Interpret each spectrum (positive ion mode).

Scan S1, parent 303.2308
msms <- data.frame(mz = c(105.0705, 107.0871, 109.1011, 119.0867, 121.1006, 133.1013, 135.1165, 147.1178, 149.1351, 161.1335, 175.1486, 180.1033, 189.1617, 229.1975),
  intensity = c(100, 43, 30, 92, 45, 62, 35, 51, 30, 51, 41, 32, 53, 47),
  assignment = c("C8H9+ loss of C12H22O2", NA, "C8H13+ loss of C12H18O2", "C9H11+ loss of C11H20O2", "C9H13+ loss of C11H18O2", "C10H13+ loss of C10H18O2", "C10H15+ loss of C10H16O2", "C11H15+ loss of C9H16O2", NA, "C12H17+ loss of C8H14O2", "C13H19+ loss of C7H12O2", NA, NA, NA))
Annotation: Composition C20H31O2+; not identified further. RT 8.8 min.

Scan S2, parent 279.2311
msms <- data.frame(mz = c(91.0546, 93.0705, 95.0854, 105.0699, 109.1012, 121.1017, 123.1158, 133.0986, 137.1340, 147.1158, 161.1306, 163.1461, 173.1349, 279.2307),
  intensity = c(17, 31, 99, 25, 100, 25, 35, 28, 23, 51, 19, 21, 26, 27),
  assignment = c("C7H7+ loss of C11H24O2", "C7H9+ loss of C11H22O2", "C7H11+ loss of C11H20O2", "C8H9+ loss of C10H22O2", "C8H13+ loss of C10H18O2", "C9H13+ loss of C9H18O2", "C9H15+ loss of C9H16O2", NA, NA, "C11H15+ loss of C7H16O2", NA, NA, NA, "precursor"))
Annotation: Composition C18H31O2+; not identified further. RT 10.3 min.

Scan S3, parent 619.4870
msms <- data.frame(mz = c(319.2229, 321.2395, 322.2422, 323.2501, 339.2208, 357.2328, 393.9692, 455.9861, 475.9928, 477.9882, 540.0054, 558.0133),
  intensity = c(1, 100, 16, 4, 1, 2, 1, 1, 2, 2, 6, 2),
  assignment = c(NA, "C18H34NaO3+", NA, NA, NA, NA, NA, NA, NA, NA, NA, NA))
Annotation: Composition C36H68NaO6+; not identified further. RT 10.4 min.

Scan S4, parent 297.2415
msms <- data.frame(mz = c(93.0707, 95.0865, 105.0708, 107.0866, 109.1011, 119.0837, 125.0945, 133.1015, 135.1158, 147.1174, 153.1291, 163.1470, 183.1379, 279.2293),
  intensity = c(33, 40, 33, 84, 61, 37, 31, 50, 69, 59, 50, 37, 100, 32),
  assignment = c("C7H9+", "C7H11+", "C8H9+ loss of C10H24O3", "C8H11+ loss of C10H22O3", "C8H13+ loss of C10H20O3", NA, NA, "C10H13+ loss of C8H20O3", "C10H15+ loss of C8H18O3", "C11H15+ loss of C7H18O3", NA, "C12H19+ loss of C6H14O3", "C11H19O2+ loss of C7H14O", NA))
Annotation: Composition C18H33O3+; not identified further. RT 9.5 min.

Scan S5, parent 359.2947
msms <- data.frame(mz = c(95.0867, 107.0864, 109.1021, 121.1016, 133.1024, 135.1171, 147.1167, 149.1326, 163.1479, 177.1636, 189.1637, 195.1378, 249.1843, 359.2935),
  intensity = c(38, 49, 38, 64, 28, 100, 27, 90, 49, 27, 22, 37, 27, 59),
  assignment = c("C7H11+", "C8H11+", "C8H13+", "C9H13+", "C10H13+", "C10H15+", "C11H15+", "C11H17+", "C12H19+ loss of C12H20O2", "C13H21+ loss of C11H18O2", "C14H21+ loss of C10H18O2", "C12H19O2+ loss of C12H20", "C16H25O2+ loss of C8H14", "precursor"))
Annotation: Composition C24H39O2+; not identified further. Likely class: Steroids and steroid derivatives. Possibly formed in the source. RT 9.2 min.

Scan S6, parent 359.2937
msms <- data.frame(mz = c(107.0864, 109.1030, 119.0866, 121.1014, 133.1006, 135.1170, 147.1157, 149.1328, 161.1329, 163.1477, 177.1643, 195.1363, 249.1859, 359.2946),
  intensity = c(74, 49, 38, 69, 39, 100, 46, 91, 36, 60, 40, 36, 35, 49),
  assignment = c("C8H11+", NA, "C9H11+", "C9H13+", "C10H13+", "C10H15+", "C11H15+", "C11H17+", "C12H17+ loss of C12H22O2", "C12H19+ loss of C12H20O2", "C13H21+ loss of C11H18O2", NA, "C16H25O2+ loss of C8H14", "precursor"))
Annotation: Composition C24H39O2+; not identified further. RT 8.9 min.

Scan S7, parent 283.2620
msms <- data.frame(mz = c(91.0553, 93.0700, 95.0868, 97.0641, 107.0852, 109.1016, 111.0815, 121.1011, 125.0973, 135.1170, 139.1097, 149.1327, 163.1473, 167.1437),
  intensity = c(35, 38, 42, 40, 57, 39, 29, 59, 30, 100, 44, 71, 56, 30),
  assignment = c("C7H7+ loss of C11H28O2", "C7H9+ loss of C11H26O2", "C7H11+ loss of C11H24O2", "C6H9O+ loss of C12H26O", "C8H11+ loss of C10H24O2", "C8H13+ loss of C10H22O2", "C7H11O+ loss of C11H24O", "C9H13+ loss of C9H22O2", "C8H13O+ loss of C10H22O", "C10H15+ loss of C8H20O2", NA, "C11H17+ loss of C7H18O2", NA, "C11H19O+ loss of C7H16O"))
Annotation: Likely formula C18H34O2 ([M+H]+, ion C18H35O2+). RT 10.7 min.

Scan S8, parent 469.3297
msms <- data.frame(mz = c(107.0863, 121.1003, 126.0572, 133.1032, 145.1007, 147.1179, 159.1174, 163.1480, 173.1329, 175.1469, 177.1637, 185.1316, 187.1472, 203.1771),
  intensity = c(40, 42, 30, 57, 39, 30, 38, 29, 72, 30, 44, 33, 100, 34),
  assignment = c("C8H11+", "C9H13+", NA, NA, "C11H13+", "C11H15+", "C12H15+", "C12H19+", "C13H17+", "C13H19+", "C13H21+", "C14H17+", "C14H19+", NA))
Annotation: Composition C30H45O4+; not identified further. RT 8.8 min.
Ranked candidates for C30H44O4 [M+H]+: 3,21-dioxoolean-18-en-28-oic acid, CC1(C)C=C2C3CCC4C5(C)CCC(=O)C(C)(C)C5CCC4(C)C3(C)CCC2(C(=O)O)CC1=O 4%; fatsicarpain C, CC1(C)CCC2(C(=O)O)CCC3(C)C(=C2C1)C=CC1C2(C)CCC(O)C(C)(C=O)C2CCC13C 4%; diketo leucolactone, CC1(C)CC(=O)C23CCC4(C)C5(C)CCC6C(C)(C)C(=O)CCC6(C)C5CCC4(OC2=O)C3C1 4%; CC1(C)CCC23C(=O)CC4(C)C5(C)CCC6C(C)(C)C(=O)CCC6(C)C5CCC4(OC2=O)C3C1 3%; CC1(C)CCC23CCC4(C)C(CCC5C6(C)CC(=O)C(=O)C(C)(C)C6CCC54C)C2C1OC3=O 3%; not listed 82%

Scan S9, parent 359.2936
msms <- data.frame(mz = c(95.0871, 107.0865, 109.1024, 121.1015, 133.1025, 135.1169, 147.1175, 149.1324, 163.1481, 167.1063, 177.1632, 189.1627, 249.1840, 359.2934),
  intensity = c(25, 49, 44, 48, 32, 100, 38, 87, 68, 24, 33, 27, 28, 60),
  assignment = c(NA, "C8H11+", "C8H13+", "C9H13+", "C10H13+", "C10H15+", "C11H15+", "C11H17+", "C12H19+ loss of C12H20O2", "C10H15O2+ loss of C14H24", "C13H21+ loss of C11H18O2", "C14H21+ loss of C10H18O2", "C16H25O2+ loss of C8H14", "precursor"))
Annotation: Composition C24H39O2+; not identified further. RT 9.4 min.

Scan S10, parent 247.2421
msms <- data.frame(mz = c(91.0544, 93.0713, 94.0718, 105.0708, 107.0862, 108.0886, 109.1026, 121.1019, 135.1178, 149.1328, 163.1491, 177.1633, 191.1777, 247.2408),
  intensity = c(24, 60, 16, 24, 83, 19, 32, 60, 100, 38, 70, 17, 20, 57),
  assignment = c("C7H7+ loss of C11H24", NA, NA, "C8H9+ loss of C10H22", "C8H11+ loss of C10H20", NA, NA, "C9H13+ loss of C9H18", "C10H15+ loss of C8H16", "C11H17+ loss of C7H14", "C12H19+ loss of C6H12", "C13H21+ loss of C5H10", NA, "precursor"))
Annotation: Composition C18H31+; not identified further. RT 9.6 min.

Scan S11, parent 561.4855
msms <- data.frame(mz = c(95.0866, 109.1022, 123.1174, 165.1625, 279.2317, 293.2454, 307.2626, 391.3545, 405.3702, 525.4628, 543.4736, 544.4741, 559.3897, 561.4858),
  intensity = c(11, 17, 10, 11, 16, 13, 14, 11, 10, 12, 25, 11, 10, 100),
  assignment = c("C7H11+", "C8H13+", "C9H15+", NA, "C18H31O2+", "C19H33O2+", "C20H35O2+", "C26H47O2+ loss of C10H18O2", "C27H49O2+ loss of C9H16O2", "C36H61O2+ loss of 2 H2O", "C36H63O3+ loss of H2O", NA, NA, "precursor"))
Annotation: Composition C36H65O4+; not identified further. RT 11.0 min.

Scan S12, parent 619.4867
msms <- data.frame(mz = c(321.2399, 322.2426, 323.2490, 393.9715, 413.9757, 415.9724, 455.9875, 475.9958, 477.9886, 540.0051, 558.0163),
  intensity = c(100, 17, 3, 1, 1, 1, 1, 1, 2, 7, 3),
  assignment = c("C18H34NaO3+", NA, NA, NA, NA, NA, NA, NA, NA, NA, NA))
Annotation: Composition C36H68NaO6+; not identified further. RT 10.6 min.

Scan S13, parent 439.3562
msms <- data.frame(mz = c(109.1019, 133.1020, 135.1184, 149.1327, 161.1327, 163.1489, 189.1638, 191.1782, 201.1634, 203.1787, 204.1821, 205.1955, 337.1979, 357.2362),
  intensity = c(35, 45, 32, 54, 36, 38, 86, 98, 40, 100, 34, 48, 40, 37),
  assignment = c("C8H13+", "C10H13+", NA, "C11H17+", "C12H17+", "C12H19+", "C14H21+", "C14H23+", "C15H21+", "C15H23+", NA, "C15H25+", NA, NA))
Annotation: Composition C30H47O2+; not identified further. RT 10.2 min.

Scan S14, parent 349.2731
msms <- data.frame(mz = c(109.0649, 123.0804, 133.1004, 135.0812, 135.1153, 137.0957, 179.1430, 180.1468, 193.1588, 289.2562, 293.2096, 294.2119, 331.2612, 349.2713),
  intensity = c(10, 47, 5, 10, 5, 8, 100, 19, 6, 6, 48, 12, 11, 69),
  assignment = c("C7H9O+", "C8H11O+", "C10H13+", "C9H11O+", NA, "C9H13O+", "C12H19O+ loss of C10H18O2", NA, "C13H21O+ loss of C9H16O2", NA, "C18H29O3+ loss of C4H8", NA, "C22H35O2+ loss of H2O", "precursor"))
Annotation: Composition C22H37O3+; not identified further. RT 9.8 min.

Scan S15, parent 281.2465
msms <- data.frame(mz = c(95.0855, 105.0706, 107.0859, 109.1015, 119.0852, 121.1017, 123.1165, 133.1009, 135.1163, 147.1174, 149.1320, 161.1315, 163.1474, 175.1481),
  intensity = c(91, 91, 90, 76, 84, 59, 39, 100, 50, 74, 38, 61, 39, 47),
  assignment = c("C7H11+ loss of C11H22O2", "C8H9+ loss of C10H24O2", "C8H11+ loss of C10H22O2", "C8H13+ loss of C10H20O2", "C9H11+ loss of C9H22O2", "C9H13+ loss of C9H20O2", "C9H15+ loss of C9H18O2", "C10H13+ loss of C8H20O2", "C10H15+ loss of C8H18O2", "C11H15+ loss of C7H18O2", "C11H17+ loss of C7H16O2", NA, "C12H19+ loss of C6H14O2", NA))
Annotation: Tentative composition C18H33O2+. RT 10.9 min.

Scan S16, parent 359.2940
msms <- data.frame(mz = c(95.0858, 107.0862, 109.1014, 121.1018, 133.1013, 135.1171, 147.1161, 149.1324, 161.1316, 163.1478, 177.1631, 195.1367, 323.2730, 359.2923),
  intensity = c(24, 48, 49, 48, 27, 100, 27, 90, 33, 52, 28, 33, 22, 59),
  assignment = c("C7H11+", "C8H11+", "C8H13+", "C9H13+", "C10H13+", "C10H15+", "C11H15+", "C11H17+", "C12H17+ loss of C12H22O2", "C12H19+ loss of C12H20O2", "C13H21+ loss of C11H18O2", "C12H19O2+ loss of C12H20", "C24H35+ loss of 2 H2O", "precursor"))
Annotation: C24H40O3, seen as [M+H-H2O]+. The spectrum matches Lithocholic acid, C1CC(O)CC2CCC3C(CCC4(C)C(C(C)CCC(=O)O)CCC34)C12C (MSI level 2). RT 9.0 min.

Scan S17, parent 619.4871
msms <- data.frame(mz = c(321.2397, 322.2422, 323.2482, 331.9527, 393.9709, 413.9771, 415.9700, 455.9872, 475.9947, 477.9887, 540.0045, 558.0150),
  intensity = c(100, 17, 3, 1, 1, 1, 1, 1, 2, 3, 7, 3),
  assignment = c("C18H34NaO3+", NA, NA, NA, NA, NA, NA, NA, NA, NA, NA, NA))
Annotation: Composition C36H68NaO6+; not identified further. RT 10.6 min.

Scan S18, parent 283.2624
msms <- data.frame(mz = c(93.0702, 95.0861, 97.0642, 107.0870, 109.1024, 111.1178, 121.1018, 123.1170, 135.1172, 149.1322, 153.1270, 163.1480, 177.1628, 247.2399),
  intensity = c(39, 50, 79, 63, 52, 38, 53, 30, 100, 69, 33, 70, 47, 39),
  assignment = c("C7H9+ loss of C11H26O2", "C7H11+ loss of C11H24O2", "C6H9O+ loss of C12H26O", NA, "C8H13+ loss of C10H22O2", "C8H15+ loss of C10H20O2", "C9H13+ loss of C9H22O2", "C9H15+ loss of C9H20O2", "C10H15+ loss of C8H20O2", "C11H17+ loss of C7H18O2", "C10H17O+ loss of C8H18O", NA, NA, NA))
Annotation: Likely formula C18H34O2 ([M+H]+, ion C18H35O2+). RT 10.6 min.

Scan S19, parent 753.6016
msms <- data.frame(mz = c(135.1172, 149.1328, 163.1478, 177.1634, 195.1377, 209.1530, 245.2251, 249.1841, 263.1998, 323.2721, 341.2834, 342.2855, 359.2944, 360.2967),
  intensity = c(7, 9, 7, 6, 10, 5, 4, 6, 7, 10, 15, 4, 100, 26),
  assignment = c("C10H15+", "C11H17+", "C12H19+", "C13H21+", "C12H19O2+", "C13H21O2+", "C18H29+", "C16H25O2+", "C17H27O2+", "C24H35+", "C24H37O+", NA, "C24H39O2+", NA))
Annotation: Composition C48H81O6+; not identified further. RT 9.2 min.

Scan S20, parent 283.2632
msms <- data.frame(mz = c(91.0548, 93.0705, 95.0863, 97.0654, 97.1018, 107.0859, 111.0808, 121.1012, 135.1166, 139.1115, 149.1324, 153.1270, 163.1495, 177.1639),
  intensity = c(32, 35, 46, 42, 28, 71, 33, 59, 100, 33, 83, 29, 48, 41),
  assignment = c("C7H7+ loss of C11H28O2", "C7H9+ loss of C11H26O2", "C7H11+ loss of C11H24O2", "C6H9O+ loss of C12H26O", "C7H13+ loss of C11H22O2", "C8H11+ loss of C10H24O2", "C7H11O+ loss of C11H24O", "C9H13+ loss of C9H22O2", "C10H15+ loss of C8H20O2", "C9H15O+ loss of C9H20O", "C11H17+ loss of C7H18O2", "C10H17O+ loss of C8H18O", NA, NA))
Annotation: Likely formula C18H34O2 ([M+H]+, ion C18H35O2+). RT 10.1 min.

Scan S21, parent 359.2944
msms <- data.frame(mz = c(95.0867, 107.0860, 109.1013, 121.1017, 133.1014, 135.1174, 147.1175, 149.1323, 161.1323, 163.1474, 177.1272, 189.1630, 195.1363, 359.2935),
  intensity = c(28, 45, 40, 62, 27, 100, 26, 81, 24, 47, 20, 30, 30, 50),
  assignment = c("C7H11+", "C8H11+", "C8H13+", "C9H13+", "C10H13+", "C10H15+", "C11H15+", "C11H17+", "C12H17+ loss of C12H22O2", "C12H19+ loss of C12H20O2", "C12H17O+ loss of C12H22O", "C14H21+ loss of C10H18O2", NA, "precursor"))
Annotation: Composition C24H39O2+; not identified further. Possibly formed in the source. RT 9.2 min.

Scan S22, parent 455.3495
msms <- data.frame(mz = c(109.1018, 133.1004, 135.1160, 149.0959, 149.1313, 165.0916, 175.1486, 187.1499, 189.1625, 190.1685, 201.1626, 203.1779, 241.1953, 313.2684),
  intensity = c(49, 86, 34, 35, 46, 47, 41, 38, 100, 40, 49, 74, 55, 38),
  assignment = c("C8H13+", "C10H13+", "C10H15+", "C10H13O+", "C11H17+", "C10H13O2+", "C13H19+", NA, "C14H21+", NA, "C15H21+", "C15H23+", "C18H25+", NA))
Annotation: Composition C30H47O3+; not identified further. RT 9.1 min.
Ranked candidates for C30H46O3 [M+H]+: Betulonic acid, C=C(C)C1CCC2(C(=O)O)CCC3(C)C(CCC4C5(C)CCC(=O)C(C)(C)C5CCC43C)C12 8%; Sanguisorbigenin, CC1=C(C)C2C3=CCC4C5(C)CCC(O)C(C)(C)C5CCC4(C)C3(C)CCC2(C(=O)O)CC1 5%; Abruslactone A, CC12CC(OC1=O)C1(C)CCC3(C)C(=CCC4C5(C)CCC(O)C(C)(C)C5CCC43C)C1C2 4%; not listed 83%

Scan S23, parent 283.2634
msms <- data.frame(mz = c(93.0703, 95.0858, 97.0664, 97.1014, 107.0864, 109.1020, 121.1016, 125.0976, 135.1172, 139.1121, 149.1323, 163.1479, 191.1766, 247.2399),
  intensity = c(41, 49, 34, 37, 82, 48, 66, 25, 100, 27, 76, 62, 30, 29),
  assignment = c("C7H9+ loss of C11H26O2", "C7H11+ loss of C11H24O2", NA, "C7H13+ loss of C11H22O2", "C8H11+ loss of C10H24O2", "C8H13+ loss of C10H22O2", "C9H13+ loss of C9H22O2", NA, "C10H15+ loss of C8H20O2", "C9H15O+ loss of C9H20O", "C11H17+ loss of C7H18O2", NA, NA, NA))
Annotation: Likely formula C18H34O2 ([M+H]+, ion C18H35O2+). RT 10.1 min.

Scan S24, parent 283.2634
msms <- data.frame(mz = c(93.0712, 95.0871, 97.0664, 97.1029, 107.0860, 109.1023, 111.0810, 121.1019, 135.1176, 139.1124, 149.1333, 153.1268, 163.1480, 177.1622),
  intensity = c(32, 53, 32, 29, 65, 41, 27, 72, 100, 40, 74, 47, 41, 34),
  assignment = c("C7H9+ loss of C11H26O2", NA, NA, NA, "C8H11+ loss of C10H24O2", "C8H13+ loss of C10H22O2", "C7H11O+ loss of C11H24O", "C9H13+ loss of C9H22O2", "C10H15+ loss of C8H20O2", "C9H15O+ loss of C9H20O", "C11H17+ loss of C7H18O2", "C10H17O+ loss of C8H18O", NA, NA))
Annotation: Likely formula C18H34O2 ([M+H]+, ion C18H35O2+). RT 10.0 min.

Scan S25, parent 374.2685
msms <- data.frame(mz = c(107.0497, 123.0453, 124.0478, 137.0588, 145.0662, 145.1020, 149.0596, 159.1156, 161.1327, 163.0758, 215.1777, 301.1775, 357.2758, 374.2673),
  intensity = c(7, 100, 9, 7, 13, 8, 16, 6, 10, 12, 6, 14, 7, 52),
  assignment = c("C7H7O+", "C7H7O2+", NA, "C8H9O2+", NA, "C11H13+", "C9H9O2+", NA, "C12H17+", "C10H11O2+", NA, NA, NA, "precursor"))
Annotation: Composition C23H36NO3+; not identified further. RT 8.8 min.

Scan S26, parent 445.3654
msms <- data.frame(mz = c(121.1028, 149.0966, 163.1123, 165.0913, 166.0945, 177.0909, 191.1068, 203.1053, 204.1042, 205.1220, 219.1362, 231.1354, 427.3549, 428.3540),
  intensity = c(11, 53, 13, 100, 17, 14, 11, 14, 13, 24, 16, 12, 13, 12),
  assignment = c(NA, "C10H13O+", "C11H15O+", "C10H13O2+", NA, "C11H13O2+", "C12H15O2+", "C13H15O2+", NA, "C13H17O2+", NA, NA, "C29H47O2+ loss of H2O", NA))
Annotation: Composition C29H49O3+; not identified further. RT 11.0 min.

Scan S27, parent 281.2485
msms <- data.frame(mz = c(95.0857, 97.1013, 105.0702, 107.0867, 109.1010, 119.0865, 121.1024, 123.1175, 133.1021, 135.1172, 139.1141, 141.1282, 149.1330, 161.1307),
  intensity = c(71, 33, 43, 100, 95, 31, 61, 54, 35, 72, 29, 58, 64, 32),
  assignment = c("C7H11+ loss of C11H22O2", "C7H13+ loss of C11H20O2", "C8H9+ loss of C10H24O2", "C8H11+ loss of C10H22O2", "C8H13+ loss of C10H20O2", "C9H11+ loss of C9H22O2", "C9H13+ loss of C9H20O2", "C9H15+ loss of C9H18O2", "C10H13+ loss of C8H20O2", "C10H15+ loss of C8H18O2", NA, "C9H17O+ loss of C9H16O", "C11H17+ loss of C7H16O2", NA))
Annotation: Tentative composition C18H33O2+. RT 9.9 min.

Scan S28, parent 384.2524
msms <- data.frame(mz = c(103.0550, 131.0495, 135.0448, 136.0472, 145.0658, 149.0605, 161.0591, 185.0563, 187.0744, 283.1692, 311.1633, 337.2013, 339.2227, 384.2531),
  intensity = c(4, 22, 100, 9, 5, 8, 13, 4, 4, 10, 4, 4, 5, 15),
  assignment = c("C8H7+", "C9H7O+", "C8H7O2+", NA, "C10H9O+", "C9H9O2+", "C10H9O2+", NA, "C12H11O2+ loss of C12H23NO", "C19H23O2+ loss of C5H11NO", "C20H23O3+ loss of C4H11N", NA, NA, "precursor"))
Annotation: [M+H]+ of C24H33NO3. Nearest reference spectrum guineensine, CC(C)CNC(=O)C=CC=CCCCCCCC=Cc1ccc2c(c1)OCO2; the fit is partial, so an isomer is as likely. Branching and double-bond position are not determined by this spectrum. RT 10.2 min.

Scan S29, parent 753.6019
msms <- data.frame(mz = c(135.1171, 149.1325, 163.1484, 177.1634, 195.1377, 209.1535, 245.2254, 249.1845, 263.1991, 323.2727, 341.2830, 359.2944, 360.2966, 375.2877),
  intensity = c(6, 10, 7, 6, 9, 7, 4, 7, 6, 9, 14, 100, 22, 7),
  assignment = c("C10H15+", "C11H17+", "C12H19+", "C13H21+", "C12H19O2+", "C13H21O2+", "C18H29+", "C16H25O2+", "C17H27O2+", "C24H35+", "C24H37O+", "C24H39O2+", NA, "C24H39O3+"))
Annotation: Composition C48H81O6+; not identified further. Likely class: Steroids and steroid derivatives. RT 9.2 min.

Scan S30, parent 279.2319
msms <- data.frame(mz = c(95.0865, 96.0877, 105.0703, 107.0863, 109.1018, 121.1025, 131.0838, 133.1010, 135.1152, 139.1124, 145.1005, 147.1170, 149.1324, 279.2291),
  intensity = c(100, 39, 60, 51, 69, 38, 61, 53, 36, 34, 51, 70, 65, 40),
  assignment = c("C7H11+ loss of C11H20O2", NA, "C8H9+ loss of C10H22O2", "C8H11+ loss of C10H20O2", "C8H13+ loss of C10H18O2", "C9H13+ loss of C9H18O2", NA, "C10H13+ loss of C8H18O2", NA, "C9H15O+ loss of C9H16O", "C11H13+ loss of C7H18O2", "C11H15+ loss of C7H16O2", "C11H17+ loss of C7H14O2", "precursor"))
Annotation: Composition C18H31O2+; not identified further. RT 9.4 min.

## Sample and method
Organism: Homo sapiens
Acquired on: maXis
This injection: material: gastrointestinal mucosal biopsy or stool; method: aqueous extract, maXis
Data set: Human dataset
